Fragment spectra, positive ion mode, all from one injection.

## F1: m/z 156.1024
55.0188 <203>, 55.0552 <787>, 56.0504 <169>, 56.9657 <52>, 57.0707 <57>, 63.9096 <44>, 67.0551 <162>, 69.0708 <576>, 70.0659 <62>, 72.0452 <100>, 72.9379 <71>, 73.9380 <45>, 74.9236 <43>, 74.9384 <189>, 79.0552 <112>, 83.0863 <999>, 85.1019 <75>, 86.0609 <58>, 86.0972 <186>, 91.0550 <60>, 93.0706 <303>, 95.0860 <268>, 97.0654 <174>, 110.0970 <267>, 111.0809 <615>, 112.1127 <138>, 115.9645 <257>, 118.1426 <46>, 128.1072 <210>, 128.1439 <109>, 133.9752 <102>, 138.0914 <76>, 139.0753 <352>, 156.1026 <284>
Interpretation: The ion is C8H14NO2+. Confidence 1.00. It comes off at 4.8 min.
Peaks: 55.0188 C3H3O+ | 55.0552 C4H7+ | 56.0504 C3H6N+ | 57.0707 C4H9+ (C4H5NO2 lost) | 67.0551 C5H7+ (C3H7NO2 lost) | 69.0708 C5H9+ (C3H5NO2 lost) | 70.0659 C4H8N+ (C4H6O2 lost) | 72.0452 C3H6NO+ (C5H8O lost) | 79.0552 C6H7+ (C2H7NO2 lost) | 83.0863 C6H11+ (C2H3NO2 lost) | 85.1019 C6H13+ (C2HNO2 lost) | 86.0609 C4H8NO+ (C4H6O lost) | 86.0972 C5H12N+ (C3H2O2 lost) | 91.0550 C7H7+ (CH7NO2 lost) | 93.0706 C7H9+ (CH5NO2 lost) | 95.0860 C7H11+ (CH3NO2 lost) | 97.0654 C6H9O+ (C2H5NO lost) | 110.0970 C7H12N+ (CH2O2 lost) | 111.0809 C7H11O+ (CH3NO lost) | 112.1127 C7H14N+ (CO2 lost) | 128.1072 C7H14NO+ (CO lost) | 138.0914 C8H12NO+ (H2O lost) | 139.0753 C8H11O2+ (NH3 lost) | 156.1026 precursor

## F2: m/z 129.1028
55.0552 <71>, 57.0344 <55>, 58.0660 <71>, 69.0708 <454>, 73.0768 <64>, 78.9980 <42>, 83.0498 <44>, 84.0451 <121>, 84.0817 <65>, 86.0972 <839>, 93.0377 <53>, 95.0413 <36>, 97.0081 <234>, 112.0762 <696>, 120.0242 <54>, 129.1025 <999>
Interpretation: The ion is C6H13N2O+. Confidence 0.91. It comes off at 4.8 min.
Peaks: 55.0552 C4H7+ (C2H6N2O lost) | 57.0344 C3H5O+ (C3H8N2 lost) | 58.0660 C3H8N+ (C3H5NO lost) | 69.0708 C5H9+ (CH4N2O lost) | 73.0768 C3H9N2+ (C3H4O lost) | 83.0498 C5H7O+ (CH6N2 lost) | 84.0451 C4H6NO+ (C2H7N lost) | 84.0817 C5H10N+ (CH3NO lost) | 86.0972 C5H12N+ (HNCO lost) | 112.0762 C6H10NO+ (NH3 lost) | 129.1025 precursor

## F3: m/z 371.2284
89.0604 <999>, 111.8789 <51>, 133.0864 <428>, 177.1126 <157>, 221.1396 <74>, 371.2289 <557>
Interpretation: C16H34O9, seen as [M+H]+; assigned to Octaethylene glycol, OCCOCCOCCOCCOCCOCCOCCOCCO. Confidence 0.91. It comes off at 4.9 min.
Structure candidates for C16H34O9 [M+H]+, most likely first: Octaethylene glycol, OCCOCCOCCOCCOCCOCCOCCOCCO (0.91) | other (0.09)
Peaks: 89.0604 C4H9O2+ (*CCOCCO) | 133.0864 C6H13O3+ (*CCOCCOCCO) | 177.1126 C8H17O4+ (*CCOCCOCCOCCO) | 221.1396 C10H21O5+ (*CCOCCOCCOCCOCCO) | 371.2289 precursor

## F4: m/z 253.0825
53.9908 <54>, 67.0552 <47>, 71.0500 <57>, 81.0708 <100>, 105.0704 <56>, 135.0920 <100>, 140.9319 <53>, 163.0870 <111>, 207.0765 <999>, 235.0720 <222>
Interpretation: C11H13N2O5+; most likely C11H12N2O5 as [M+H]+. No structure assigned. Confidence 0.93. It comes off at 4.9 min.
Peaks: 67.0552 C5H7+ | 71.0500 C4H7O+ | 81.0708 C6H9+ | 105.0704 C8H9+ | 135.0920 C8H11N2+ | 163.0870 C9H11N2O+ (C2H2O4 lost) | 207.0765 C10H11N2O3+ (CH2O2 lost) | 235.0720 C11H11N2O4+ (H2O lost)

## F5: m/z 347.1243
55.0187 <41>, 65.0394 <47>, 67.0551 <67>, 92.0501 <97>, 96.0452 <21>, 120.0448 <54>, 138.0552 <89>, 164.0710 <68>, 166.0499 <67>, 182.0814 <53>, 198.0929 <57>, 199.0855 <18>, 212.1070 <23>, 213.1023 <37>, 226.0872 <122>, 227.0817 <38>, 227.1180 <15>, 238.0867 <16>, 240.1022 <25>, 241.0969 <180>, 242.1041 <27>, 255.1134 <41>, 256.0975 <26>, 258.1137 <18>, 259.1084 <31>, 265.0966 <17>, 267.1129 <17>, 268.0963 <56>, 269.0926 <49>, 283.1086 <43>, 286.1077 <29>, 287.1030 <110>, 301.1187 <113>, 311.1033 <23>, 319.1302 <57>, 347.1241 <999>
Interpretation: C17H19N2O6+; most likely C17H18N2O6 as [M+H]+. No structure assigned. Confidence 0.80. It comes off at 4.9 min.
Peaks: 55.0187 C3H3O+ | 65.0394 C5H5+ | 67.0551 C5H7+ | 92.0501 C6H6N+ | 96.0452 C5H6NO+ | 120.0448 C7H6NO+ | 138.0552 C7H8NO2+ | 164.0710 C9H10NO2+ | 166.0499 C8H8NO3+ | 182.0814 C9H12NO3+ | 198.0929 C13H12NO+ | 213.1023 C13H13N2O+ | 226.0872 C14H12NO2+ | 227.0817 C13H11N2O2+ | 227.1180 C14H15N2O+ | 238.0867 C15H12NO2+ | 240.1022 C15H14NO2+ | 241.0969 C11H15NO5+• | 242.1041 C11H16NO5+ | 255.1134 C15H15N2O2+ (C2H4O4 lost) | 256.0975 C15H14NO3+ (C2H5NO3 lost) | 258.1137 C15H16NO3+ (C2H3NO3 lost) | 259.1084 C14H15N2O3+ (C3H4O3 lost) | 267.1129 C16H15N2O2+ (CH4O4 lost) | 268.0963 C13H16O6+• | 269.0926 C15H13N2O3+ (C2H6O3 lost) | 283.1086 C16H15N2O3+ (CH2O2 + H2O lost) | 286.1077 C16H16NO4+ (CH3NO2 lost) | 287.1030 C15H15N2O4+ (C2H4O2 lost) | 301.1187 C16H17N2O4+ (CH2O2 lost) | 311.1033 C17H15N2O4+ (2 H2O lost) | 319.1302 C16H19N2O5+ (CO lost) | 347.1241 precursor

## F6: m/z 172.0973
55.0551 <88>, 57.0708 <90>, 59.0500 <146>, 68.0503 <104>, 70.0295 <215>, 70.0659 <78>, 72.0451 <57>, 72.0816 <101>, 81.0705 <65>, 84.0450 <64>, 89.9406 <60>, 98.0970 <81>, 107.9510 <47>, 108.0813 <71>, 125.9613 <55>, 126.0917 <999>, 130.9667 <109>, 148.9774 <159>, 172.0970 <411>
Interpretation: The ion is C8H14NO3+. Confidence 1.00. It comes off at 4.9 min.
Peaks: 55.0551 C4H7+ | 57.0708 C4H9+ | 59.0500 C3H7O+ | 68.0503 C4H6N+ | 70.0295 C3H4NO+ | 70.0659 C4H8N+ | 72.0451 C3H6NO+ | 72.0816 C4H10N+ | 81.0705 C6H9+ (C2H5NO3 lost) | 84.0450 C4H6NO+ (C4H8O2 lost) | 98.0970 C6H12N+ (C2H2O3 lost) | 108.0813 C7H10N+ (CH2O2 + H2O lost) | 126.0917 C7H12NO+ (CH2O2 lost) | 172.0970 precursor

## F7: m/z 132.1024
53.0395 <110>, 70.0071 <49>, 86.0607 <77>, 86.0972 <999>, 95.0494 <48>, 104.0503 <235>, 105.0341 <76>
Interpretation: C6H14NO2+; most likely C6H13NO2 as [M+H]+. No structure assigned. Class: Carboxylic acids and derivatives. Confidence 0.96. It comes off at 4.9 min.
Structure candidates for C6H13NO2 [M+H]+, most likely first: Leucine, CC(C)CC(N)C(=O)O (0.09) | Isoleucine, CCC(C)C(N)C(=O)O (0.05) | Norleucine, CCCCC(N)C(=O)O (0.04) | other (0.82)
Peaks: 53.0395 C4H5+ (C2H9NO2 lost) | 86.0607 C4H8NO+ (C2H6O lost) | 86.0972 C5H12N+ (CH2O2 lost)

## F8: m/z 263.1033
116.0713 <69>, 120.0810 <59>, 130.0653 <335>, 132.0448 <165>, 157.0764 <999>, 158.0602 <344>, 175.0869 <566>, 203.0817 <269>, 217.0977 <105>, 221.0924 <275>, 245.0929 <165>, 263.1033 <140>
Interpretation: C13H15N2O4+; most likely C13H14N2O4 as [M+H]+. No structure assigned. Confidence 0.99. It comes off at 4.9 min.
Structure candidates for C13H14N2O4 [M+H]+, most likely first: CC(=O)N1C(C(=O)O)CC2(O)c3ccccc3NC12 (0.40) | 2-acetamido-3-(2-oxo-1,3-dihydroindol-3-yl)propanoic acid, CC(=O)NC(CC1C(=O)Nc2ccccc21)C(=O)O (0.16) | other (0.44)
Peaks: 116.0713 C5H10NO2+ | 120.0810 C8H10N+ | 130.0653 C9H8N+ | 132.0448 C8H6NO+ | 157.0764 C10H9N2+ | 158.0602 C10H8NO+ | 175.0869 C10H11N2O+ (C3H4O3 lost) | 203.0817 C11H11N2O2+ (C2H4O2 lost) | 217.0977 C12H13N2O2+ (CH2O2 lost) | 221.0924 C11H13N2O3+ (C2H2O lost) | 245.0929 C13H13N2O3+ (H2O lost) | 263.1033 precursor

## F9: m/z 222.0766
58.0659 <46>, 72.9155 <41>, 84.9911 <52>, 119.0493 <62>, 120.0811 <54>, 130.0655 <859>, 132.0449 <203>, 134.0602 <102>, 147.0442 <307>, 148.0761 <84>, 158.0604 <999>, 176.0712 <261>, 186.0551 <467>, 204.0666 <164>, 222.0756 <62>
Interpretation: C11H12NO4+; most likely C11H11NO4 as [M+H]+. No structure assigned. Confidence 0.93. It comes off at 5.0 min.
Peaks: 58.0659 C3H8N+ | 119.0493 C8H7O+ | 120.0811 C8H10N+ | 130.0655 C9H8N+ (C2H4O4 lost) | 132.0449 C8H6NO+ (C3H6O3 lost) | 134.0602 C8H8NO+ (C3H4O3 lost) | 147.0442 C9H7O2+ (C2H5NO2 lost) | 148.0761 C9H10NO+ (C2H2O3 lost) | 158.0604 C10H8NO+ (CH2O2 + H2O lost) | 176.0712 C10H10NO2+ (CH2O2 lost) | 186.0551 C11H8NO2+ (2 H2O lost) | 204.0666 C11H10NO3+ (H2O lost) | 222.0756 precursor

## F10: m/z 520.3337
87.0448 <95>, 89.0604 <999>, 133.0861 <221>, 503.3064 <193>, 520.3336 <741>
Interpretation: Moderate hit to undecaethylene glycol, OCCOCCOCCOCCOCCOCCOCCOCCOCCOCCOCCO; C22H46O12 as [M+NH4]+. The formula is firmer than the structure. It comes off at 5.0 min.
Peaks: 87.0448 C4H7O2+ | 89.0604 C4H9O2+ | 133.0861 C6H13O3+ | 503.3064 C22H47O12+ (NH3 lost) | 520.3336 precursor

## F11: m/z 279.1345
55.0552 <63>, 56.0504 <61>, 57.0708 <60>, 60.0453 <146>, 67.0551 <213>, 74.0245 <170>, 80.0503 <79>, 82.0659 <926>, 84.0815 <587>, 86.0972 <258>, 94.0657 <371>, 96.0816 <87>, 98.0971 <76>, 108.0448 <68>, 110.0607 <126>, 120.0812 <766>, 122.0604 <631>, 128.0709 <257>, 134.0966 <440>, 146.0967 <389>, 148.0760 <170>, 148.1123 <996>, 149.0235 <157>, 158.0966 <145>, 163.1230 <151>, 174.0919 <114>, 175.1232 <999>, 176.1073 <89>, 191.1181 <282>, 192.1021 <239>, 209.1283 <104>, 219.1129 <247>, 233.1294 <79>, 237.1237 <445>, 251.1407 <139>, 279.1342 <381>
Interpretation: Best ion formula, uncertain: C14H19N2O4+. Confidence 0.52. It comes off at 5.0 min.
Peaks: 55.0552 C4H7+ | 56.0504 C3H6N+ | 57.0708 C4H9+ | 60.0453 C2H6NO+ | 67.0551 C5H7+ | 74.0245 C2H4NO2+ | 80.0503 C5H6N+ | 82.0659 C5H8N+ | 84.0815 C5H10N+ | 86.0972 C5H12N+ | 94.0657 C6H8N+ | 96.0816 C6H10N+ | 98.0971 C6H12N+ | 108.0448 C6H6NO+ | 110.0607 C6H8NO+ | 120.0812 C8H10N+ | 122.0604 C7H8NO+ | 128.0709 C6H10NO2+ | 134.0966 C9H12N+ | 146.0967 C10H12N+ | 148.0760 C9H10NO+ | 148.1123 C10H14N+ | 149.0235 C8H5O3+ | 158.0966 C11H12N+ | 163.1230 C10H15N2+ | 174.0919 C11H12NO+ | 175.1232 C11H15N2+ | 176.1073 C11H14NO+ | 191.1181 C11H15N2O+ (C3H4O3 lost) | 192.1021 C11H14NO2+ (C3H5NO2 lost) | 233.1294 C13H17N2O2+ (CH2O2 lost) | 237.1237 C12H17N2O3+ (C2H2O lost) | 251.1407 C13H19N2O3+ (CO lost) | 279.1342 precursor

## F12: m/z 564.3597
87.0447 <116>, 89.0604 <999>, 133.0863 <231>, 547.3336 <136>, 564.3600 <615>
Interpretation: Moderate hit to dodecaethylene glycol, OCCOCCOCCOCCOCCOCCOCCOCCOCCOCCOCCOCCO; C24H50O13 as [M+NH4]+. The formula is firmer than the structure. It comes off at 5.0 min.
Peaks: 87.0447 C4H7O2+ | 89.0604 C4H9O2+ | 133.0863 C6H13O3+ | 547.3336 C24H51O13+ (NH3 lost) | 564.3600 precursor

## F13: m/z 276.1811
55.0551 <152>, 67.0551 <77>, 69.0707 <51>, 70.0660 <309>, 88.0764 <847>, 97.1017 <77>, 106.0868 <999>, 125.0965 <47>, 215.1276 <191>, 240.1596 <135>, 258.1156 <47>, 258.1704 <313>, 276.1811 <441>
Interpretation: C13H26NO5+; most likely C13H25NO5 as [M+H]+. No structure assigned. Confidence 0.97. It comes off at 5.1 min.
Structure candidates for C13H25NO5 [M+H]+, most likely first: O=C(O)CCCCCCCC(=O)OCCNCCO (in silico) (0.19) | O=C(O)CCCCCCCC(=O)N(CCO)CCO (in silico) (0.05) | other (0.76)
Peaks: 55.0551 C4H7+ | 67.0551 C5H7+ | 69.0707 C5H9+ | 70.0660 C4H8N+ | 88.0764 C4H10NO+ | 97.1017 C7H13+ | 106.0868 C4H12NO2+ | 125.0965 C8H13O+ | 240.1596 C13H22NO3+ (2 H2O lost) | 258.1704 C13H24NO4+ (H2O lost) | 276.1811 precursor

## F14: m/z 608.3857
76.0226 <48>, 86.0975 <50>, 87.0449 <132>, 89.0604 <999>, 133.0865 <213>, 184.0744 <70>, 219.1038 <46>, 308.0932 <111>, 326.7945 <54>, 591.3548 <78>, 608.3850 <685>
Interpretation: C26H54O14, seen as [M+NH4]+; assigned to HO-PEG13-OH, OCCOCCOCCOCCOCCOCCOCCOCCOCCOCCOCCOCCOCCO. Confidence 0.92. It comes off at 5.1 min.
Structure candidates for C26H54O14 [M+NH4]+, most likely first: HO-PEG13-OH, OCCOCCOCCOCCOCCOCCOCCOCCOCCOCCOCCOCCOCCO (0.92) | other (0.08)
Peaks: 87.0449 C4H7O2+ | 89.0604 C4H9O2+ (*CCOCCO) | 133.0865 C6H13O3+ (*CCOCCOCCO) | 219.1038 C13H15O3+ | 608.3850 precursor

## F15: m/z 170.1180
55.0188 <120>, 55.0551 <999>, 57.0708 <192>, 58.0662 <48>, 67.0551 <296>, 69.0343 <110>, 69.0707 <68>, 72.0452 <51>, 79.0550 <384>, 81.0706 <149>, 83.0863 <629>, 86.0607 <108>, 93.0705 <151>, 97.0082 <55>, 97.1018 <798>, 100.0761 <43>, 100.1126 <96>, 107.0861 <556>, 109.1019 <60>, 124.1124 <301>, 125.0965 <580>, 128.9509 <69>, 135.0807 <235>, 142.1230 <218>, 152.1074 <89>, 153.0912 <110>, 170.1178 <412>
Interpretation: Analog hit: Azelaic acid | O=C(O)CCCCCCCC(=O)O | [M+H-H2O]+ | delta -0.9840 | +HN -O. That gives C9H16NO2+. Likely change: O replaced by NH (such as acid to amide). Treat the relationship as a lead only. It comes off at 5.1 min.
Peaks: 55.0188 C3H3O+ | 55.0551 C4H7+ | 58.0662 C3H8N+ | 67.0551 C5H7+ | 69.0343 C4H5O+ | 69.0707 C5H9+ | 72.0452 C3H6NO+ (C6H10O lost) | 79.0550 C6H7+ (C3H9NO2 lost) | 81.0706 C6H9+ (C3H7NO2 lost) | 83.0863 C6H11+ (C3H5NO2 lost) | 86.0607 C4H8NO+ (C5H8O lost) | 93.0705 C7H9+ (C2H7NO2 lost) | 97.1018 C7H13+ (C2H3NO2 lost) | 100.1126 C6H14N+ (C3H2O2 lost) | 107.0861 C8H11+ (CH5NO2 lost) | 124.1124 C8H14N+ (CH2O2 lost) | 125.0965 C8H13O+ (CH3NO lost) | 135.0807 C9H11O+ (H2O + NH3 lost) | 170.1178 precursor

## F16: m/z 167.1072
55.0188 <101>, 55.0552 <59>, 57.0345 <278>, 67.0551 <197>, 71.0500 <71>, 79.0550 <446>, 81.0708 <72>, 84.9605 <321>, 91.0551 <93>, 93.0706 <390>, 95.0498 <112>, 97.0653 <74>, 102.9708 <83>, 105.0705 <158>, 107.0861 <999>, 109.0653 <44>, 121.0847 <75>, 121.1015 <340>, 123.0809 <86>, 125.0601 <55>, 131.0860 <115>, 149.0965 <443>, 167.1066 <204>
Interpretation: The ion is C10H15O2+. Confidence 1.00. It comes off at 5.1 min.
Peaks: 55.0188 C3H3O+ | 55.0552 C4H7+ | 57.0345 C3H5O+ | 67.0551 C5H7+ | 71.0500 C4H7O+ (C6H8O lost) | 79.0550 C6H7+ (C4H8O2 lost) | 81.0708 C6H9+ (C4H6O2 lost) | 91.0551 C7H7+ (C3H8O2 lost) | 93.0706 C7H9+ (C3H6O2 lost) | 95.0498 C6H7O+ (C4H8O lost) | 97.0653 C6H9O+ (C4H6O lost) | 105.0705 C8H9+ (C2H6O2 lost) | 107.0861 C8H11+ (C2H4O2 lost) | 109.0653 C7H9O+ (C3H6O lost) | 121.1015 C9H13+ (CH2O2 lost) | 123.0809 C8H11O+ (C2H4O lost) | 125.0601 C7H9O2+ (C3H6 lost) | 131.0860 C10H11+ (2 H2O lost) | 149.0965 C10H13O+ (H2O lost) | 167.1066 precursor

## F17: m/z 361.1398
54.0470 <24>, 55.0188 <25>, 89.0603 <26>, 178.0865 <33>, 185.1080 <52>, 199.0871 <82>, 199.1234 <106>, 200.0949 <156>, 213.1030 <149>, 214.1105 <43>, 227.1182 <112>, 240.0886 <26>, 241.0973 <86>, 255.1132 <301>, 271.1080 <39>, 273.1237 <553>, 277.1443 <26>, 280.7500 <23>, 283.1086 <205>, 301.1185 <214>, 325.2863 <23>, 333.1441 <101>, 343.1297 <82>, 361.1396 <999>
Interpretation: C18H21N2O6+; most likely C18H20N2O6 as [M+H]+. No structure assigned. Confidence 0.94. It comes off at 5.1 min.
Structure candidates for C18H20N2O6 [M+H]+, most likely first: CC1=C(CCC(=O)O)C(=Cc2[nH]c(C=O)c(C)c2CCC(=O)O)NC1=O (in silico) (0.09) | Cc1c(-c2[nH]c(C=O)c(CCC(=O)O)c2C)[nH]c(C=O)c1CCC(=O)O (in silico) (0.03) | Cc1c(C=O)[nH]c(-c2[nH]c(C=O)c(C)c2CCC(=O)O)c1CCC(=O)O (in silico) (0.03) | other (0.85)
Peaks: 55.0188 C3H3O+ | 89.0603 C4H9O2+ | 178.0865 C10H12NO2+ | 185.1080 C12H13N2+ | 199.0871 C12H11N2O+ | 199.1234 C13H15N2+ | 200.0949 C12H12N2O+• | 213.1030 C13H13N2O+ | 227.1182 C14H15N2O+ | 240.0886 C11H14NO5+ | 241.0973 C14H13N2O2+ | 255.1132 C15H15N2O2+ | 271.1080 C15H15N2O3+ (C3H6O3 lost) | 273.1237 C15H17N2O3+ (C3H4O3 lost) | 277.1443 C16H21O4+ (C2N2O2 lost) | 283.1086 C16H15N2O3+ (C2H6O3 lost) | 301.1185 C16H17N2O4+ (C2H4O2 lost) | 343.1297 C18H19N2O5+ (H2O lost) | 361.1396 precursor

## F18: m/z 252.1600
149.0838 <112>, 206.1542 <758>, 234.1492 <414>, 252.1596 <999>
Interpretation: C14H22NO3+; most likely C14H21NO3 as [M+H]+. No structure assigned. Confidence 0.93. It comes off at 5.1 min.
Structure candidates for C14H21NO3 [M+H]+, most likely first: CC(C)CC(NCCc1ccc(O)cc1)C(=O)O (0.10) | 8-(5-hydroxy-6-methyl-2-pyridinyl)octanoic acid, Cc1nc(CCCCCCCC(=O)O)ccc1O (0.06) | 2-[(2-hydroxy-2-phenylethyl)amino]-4-methylpentanoic acid, CC(C)CC(NCC(O)c1ccccc1)C(=O)O (0.05) | other (0.79)
Peaks: 149.0838 C9H11NO+• | 206.1542 C13H20NO+ (CH2O2 lost) | 234.1492 C14H20NO2+ (H2O lost) | 252.1596 precursor

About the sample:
Organism or sample type: Mus musculus
Instrument: Q Exactive
Preparation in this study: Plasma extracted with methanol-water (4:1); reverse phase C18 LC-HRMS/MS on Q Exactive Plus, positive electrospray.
Method: C18 positive, Q Exactive Plus
Strain: C57Bl/6j
Material: blood plasma
Health: healthy
Extract: methanol-water (4:1)
Treatment: prebiotic
Title: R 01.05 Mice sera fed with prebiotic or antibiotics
Tags: C57Bl/6, Mice, plasma
MassIVE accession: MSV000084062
